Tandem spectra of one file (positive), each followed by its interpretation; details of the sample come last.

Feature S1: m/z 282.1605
**abundant, >25%** 282.160 [precursor] 165.102 [C9H13N2O+] 95.061 [C5H7N2+]
**less abundant, 5-25%** 264.269 137.107 [C8H13N2+] 150.079 109.076 [C6H9N2+]
**low abundance, <5%** 267.138 96.081 258.104
Assignment: Ion formula probably C17H20N3O+. (p = 0.77). RT 3.9 min.
Chance of each structure for C17H19N3O [M+H]+: 3-butan-2-yl-6-(1H-indol-3-ylmethyl)-1H-pyrazin-2-one, CCC(C)c1ncc(Cc2c[nH]c3ccccc23)[nH]c1=O: 34%; 6-(1H-indol-3-ylmethyl)-3-(2-methylpropyl)-1H-pyrazin-2-one, CC(C)Cc1ncc(Cc2c[nH]c3ccccc23)[nH]c1=O: 11%; something else: 55%

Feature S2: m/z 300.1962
**abundant, >25%** 158.060 [C10H8NO+] 159.068 [C10H9NO+•]
**less abundant, 5-25%** 300.196 [precursor] 130.065 [C9H8N+]
**low abundance, <5%** 254.137 186.074
Assignment: The ion is C19H26NO2+. (p = 0.99). RT 4.0 min.

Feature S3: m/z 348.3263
**abundant, >25%** 348.327 [precursor] 91.055 [C7H7+] 256.263 [C16H34NO+ (loss of C7H8)] 58.066 [C3H8N+]
**less abundant, 5-25%** 120.081 [C8H10N+]
**low abundance, <5%** 151.048
Assignment: C23H42NO+; most likely C23H42NO as [M]+. No structure assigned. (p = 0.95). RT 4.2 min.
Chance of each structure for C23H42NO [M]+: C[N+](C)(CCCCCCCCCCCCCCO)Cc1ccccc1 (in silico): 18%; something else: 82%

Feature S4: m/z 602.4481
**abundant, >25%** 59.050 [C3H7O+]
**less abundant, 5-25%** 117.091 [C6H13O2+] 57.034 [C3H5O+]
**low abundance, <5%** 303.336 531.329 175.133 115.075 156.839 93.895 521.836
Assignment: C29H64NO11+; most likely C29H60O11 as [M+NH4]+. No structure assigned. (p = 0.90). RT 3.8 min.
Chance of each structure for C29H60O11 [M+NH4]+: CC(O)COC(C)COC(C)COC(C)COC(C)COC(C)COC(C)COC(C)COC(C)COCCO (in silico): 13%; CC(CO)OCC(C)OCC(C)OCC(C)OCC(C)OCC(C)OCC(C)OCC(C)OCC(C)OCCO (in silico): 9%; CCOCC(O)COC(C)COC(C)COC(C)COC(C)COC(C)COC(C)COC(C)COC(C)CO: 4%; something else: 74%

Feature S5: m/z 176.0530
**abundant, >25%** 176.053 [precursor]
**less abundant, 5-25%** 135.027 [C8H7S+ (loss of C2H3N)] 130.065 [C9H8N+ (loss of CH2S)] 118.065 [C8H8N+ (loss of C2H2S)]
**low abundance, <5%** 158.060 91.055 [C7H7+ (loss of C3H3NS)] 152.940 125.003 106.066 [C7H8N+ (loss of C3H2S)]
Assignment: Level 4: C10H9NS | [M+H]+. RT 3.9 min.

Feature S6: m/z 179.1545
**abundant, >25%** 179.154 [precursor] 123.092 [C7H11N2+ (loss of C4H8)]
**less abundant, 5-25%** 122.084 [C7H10N2+•]
**low abundance, <5%** 151.123 [C9H15N2+ (loss of C2H4)] 155.975 137.108 119.086 164.131
Assignment: C11H19N2+; most likely C11H18N2 as [M+H]+. No structure assigned. (p = 0.93). RT 4.0 min.
Chance of each structure for C11H18N2 [M+H]+: Cc1cnc(C)c(CCC(C)C)n1: 10%; 2,5-Dimethyl-3-(2-methylbutyl)pyrazine, CCC(C)Cc1nc(C)cnc1C: 5%; something else: 85%

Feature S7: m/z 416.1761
**abundant, >25%** 283.123 [C20H15N2+] 416.176 [precursor]
**less abundant, 5-25%** 74.097 284.132 [C20H16N2+•] 282.116
**low abundance, <5%** 388.181 [C27H22N3+ (loss of CO)] 295.124 288.155 281.108 256.111
Assignment: Formula only (level 4): C28H21N3O, [M+H]+. RT 3.9 min.

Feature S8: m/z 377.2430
**abundant, >25%** 86.097 [C5H12N+] 120.081 [C8H10N+]
**less abundant, 5-25%** 166.086 [C9H12NO2+] 72.081 [C4H10N+] 184.170 [C11H22NO+] 230.096 248.107
**low abundance, <5%** 118.087 57.071 99.081
Assignment: C21H33N2O4+; most likely C21H32N2O4 as [M+H]+. No structure assigned. (p = 0.95). RT 4.2 min.

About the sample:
Source: Bacillus subtilis
Treatment: sulfamethoxazole
Dataset: ChemProp2-Xenobiotic Metabolism
